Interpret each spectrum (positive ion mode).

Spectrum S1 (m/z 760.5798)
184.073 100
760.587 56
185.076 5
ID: Ion C42H83NO8P+, likely [M+H]+ of C42H82NO8P; structure open. Class: Glycerophospholipids. Elutes at 288 s.

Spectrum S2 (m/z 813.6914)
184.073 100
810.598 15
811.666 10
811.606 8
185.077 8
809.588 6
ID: Ion C47H94N2O6P+, likely [M+H]+ of C47H93N2O6P; structure open. Elutes at 300 s.

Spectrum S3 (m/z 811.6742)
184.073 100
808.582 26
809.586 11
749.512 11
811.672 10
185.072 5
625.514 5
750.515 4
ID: Ion C47H92N2O6P+, likely [M+H]+ of C47H91N2O6P; structure open. Elutes at 295 s.

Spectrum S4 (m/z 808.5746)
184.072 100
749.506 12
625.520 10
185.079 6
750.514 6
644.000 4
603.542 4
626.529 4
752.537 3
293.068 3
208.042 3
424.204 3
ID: Unassigned. Elutes at 283 s.

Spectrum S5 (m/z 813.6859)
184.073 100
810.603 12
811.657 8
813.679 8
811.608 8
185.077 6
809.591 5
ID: SM 42:2;O2, C47H93N2O6P, [M+H]+; sphingomyelin by its class-specific fragments. Elutes at 296 s.

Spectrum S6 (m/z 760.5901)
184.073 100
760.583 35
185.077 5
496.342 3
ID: Ion C42H83NO8P+, likely [M+H]+ of C42H82NO8P; structure open. Elutes at 272 s.

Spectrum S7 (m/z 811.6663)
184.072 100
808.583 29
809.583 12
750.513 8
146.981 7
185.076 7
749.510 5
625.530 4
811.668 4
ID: Ion C47H92N2O6P+, likely [M+H]+ of C47H91N2O6P; structure open. Elutes at 283 s.

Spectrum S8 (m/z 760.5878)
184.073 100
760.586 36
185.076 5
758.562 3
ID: Level 3: PC 34:1 | C42H82NO8P | [M+H]+. Elutes at 295 s.

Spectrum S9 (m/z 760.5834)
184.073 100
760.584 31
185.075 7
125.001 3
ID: PC 34:1, C42H82NO8P, [M+H]+; phosphatidylcholine by its class-specific fragments. Elutes at 268 s.

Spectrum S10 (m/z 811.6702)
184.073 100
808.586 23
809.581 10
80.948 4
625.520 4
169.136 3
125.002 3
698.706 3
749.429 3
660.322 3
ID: Level 3: SM 42:3;O2 | C47H91N2O6P | [M+H]+. Elutes at 270 s.

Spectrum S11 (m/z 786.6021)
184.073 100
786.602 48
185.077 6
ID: Ion formula C44H85NO8P+; adduct and structure open. Elutes at 271 s.

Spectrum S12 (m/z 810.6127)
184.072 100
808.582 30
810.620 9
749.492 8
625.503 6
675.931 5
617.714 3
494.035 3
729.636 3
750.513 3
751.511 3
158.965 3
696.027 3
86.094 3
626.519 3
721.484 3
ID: Not annotated. Elutes at 276 s.

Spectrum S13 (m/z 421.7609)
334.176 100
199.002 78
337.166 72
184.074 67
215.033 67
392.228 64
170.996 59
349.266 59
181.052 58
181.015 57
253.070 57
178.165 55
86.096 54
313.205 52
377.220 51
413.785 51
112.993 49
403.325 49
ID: Not annotated. Elutes at 294 s.

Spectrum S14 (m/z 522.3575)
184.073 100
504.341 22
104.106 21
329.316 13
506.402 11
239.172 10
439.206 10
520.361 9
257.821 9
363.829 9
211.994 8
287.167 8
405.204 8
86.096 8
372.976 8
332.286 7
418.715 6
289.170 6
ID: [M+H]+ of LPC 18:1, C26H52NO7P (rule-based lipid annotation). Elutes at 266 s.
Peak assignments: 86.096: C5H12N+ | 104.106: C5H14NO+ | 211.994: C4H7NO7P+ | 329.316: C24H41+ | 504.341: C26H51NO6P+ loss of H2O

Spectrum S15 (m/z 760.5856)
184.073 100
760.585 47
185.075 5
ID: [M+H]+ of PC 34:1, C42H82NO8P (rule-based lipid annotation). Elutes at 286 s.

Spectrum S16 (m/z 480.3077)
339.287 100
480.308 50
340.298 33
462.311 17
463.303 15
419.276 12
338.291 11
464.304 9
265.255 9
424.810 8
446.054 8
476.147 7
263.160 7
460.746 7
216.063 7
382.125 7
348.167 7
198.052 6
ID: Fragments are those of a lysophosphatidylethanolamine. Mass fits LPE 18:1, C23H46NO7P, as [M+H]+. The chain is known only by its carbons and double bonds. Elutes at 264 s.
Peak assignments: 198.052: C5H13NO5P+ | 339.287: C21H39O3+ | 480.308: precursor

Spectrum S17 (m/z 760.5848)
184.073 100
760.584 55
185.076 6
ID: [M+H]+ of PC 34:1, C42H82NO8P (rule-based lipid annotation). Elutes at 279 s.

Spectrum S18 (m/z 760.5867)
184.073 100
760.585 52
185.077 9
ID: Ion C42H83NO8P+, likely [M+H]+ of C42H82NO8P; structure open. Elutes at 289 s.

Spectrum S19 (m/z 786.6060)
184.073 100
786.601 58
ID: Ion formula C44H85NO8P+; adduct and structure open. Elutes at 269 s.

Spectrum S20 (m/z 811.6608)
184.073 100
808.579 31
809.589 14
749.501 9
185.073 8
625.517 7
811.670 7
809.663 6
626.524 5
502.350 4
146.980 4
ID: Ion C47H92N2O6P+, likely [M+H]+ of C47H91N2O6P; structure open. Class: Sphingolipids. Elutes at 276 s.
Peak assignments: 626.524: C37H73NO4P+ | 811.670: precursor

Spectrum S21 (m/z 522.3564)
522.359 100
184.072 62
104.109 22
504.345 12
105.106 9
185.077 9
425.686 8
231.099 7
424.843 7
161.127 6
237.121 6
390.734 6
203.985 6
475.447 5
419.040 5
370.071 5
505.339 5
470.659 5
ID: Ion formula C26H53NO7P+; adduct and structure open. Elutes at 267 s.
Peak assignments: 504.345: C26H51NO6P+ loss of H2O | 522.359: precursor

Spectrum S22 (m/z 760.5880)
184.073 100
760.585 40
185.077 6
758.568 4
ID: Fragments are those of a phosphatidylcholine. Mass fits PC 34:1, C42H82NO8P, as [M+H]+. Only the total of carbons and double bonds is known. Elutes at 281 s.

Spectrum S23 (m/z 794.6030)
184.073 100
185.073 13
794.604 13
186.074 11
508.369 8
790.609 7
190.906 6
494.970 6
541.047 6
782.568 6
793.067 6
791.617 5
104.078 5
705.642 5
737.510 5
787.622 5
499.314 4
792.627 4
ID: [M+H]+ of PC O-38:5, C46H84NO7P (rule-based lipid annotation). Only the total of carbons and double bonds is known. Elutes at 290 s.
Peak assignments: 186.074: C8H12NO4+ | 499.314: C27H48O6P+ | 508.369: C26H55NO6P+ | 794.604: precursor

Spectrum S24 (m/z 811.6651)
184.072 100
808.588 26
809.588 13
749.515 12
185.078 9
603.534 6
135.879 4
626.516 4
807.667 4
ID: Ion C47H92N2O6P+, likely [M+H]+ of C47H91N2O6P; structure open. Class: Sphingolipids. Elutes at 279 s.

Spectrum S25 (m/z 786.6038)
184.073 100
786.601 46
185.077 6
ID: Lipid: PC 36:2 (C44H84NO8P, [M+H]+). Sum composition; the individual chains are not resolved. Elutes at 272 s.

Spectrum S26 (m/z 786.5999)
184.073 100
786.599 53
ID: [M+H]+ of PC 36:2, C44H84NO8P (rule-based lipid annotation). Sum composition; the individual chains are not resolved. Elutes at 266 s.

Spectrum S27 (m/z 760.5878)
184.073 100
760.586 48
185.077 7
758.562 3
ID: Ion C42H83NO8P+, likely [M+H]+ of C42H82NO8P; structure open. Elutes at 289 s.

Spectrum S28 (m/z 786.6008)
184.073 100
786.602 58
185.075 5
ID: Ion formula C44H85NO8P+; adduct and structure open. Elutes at 302 s.

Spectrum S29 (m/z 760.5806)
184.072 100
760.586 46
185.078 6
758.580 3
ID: Level 3: PC 34:1 | C42H82NO8P | [M+H]+. Elutes at 274 s.

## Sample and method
Sample origin: Homo sapiens
MS platform: maXis
Project: DrugMetabolism
Tags: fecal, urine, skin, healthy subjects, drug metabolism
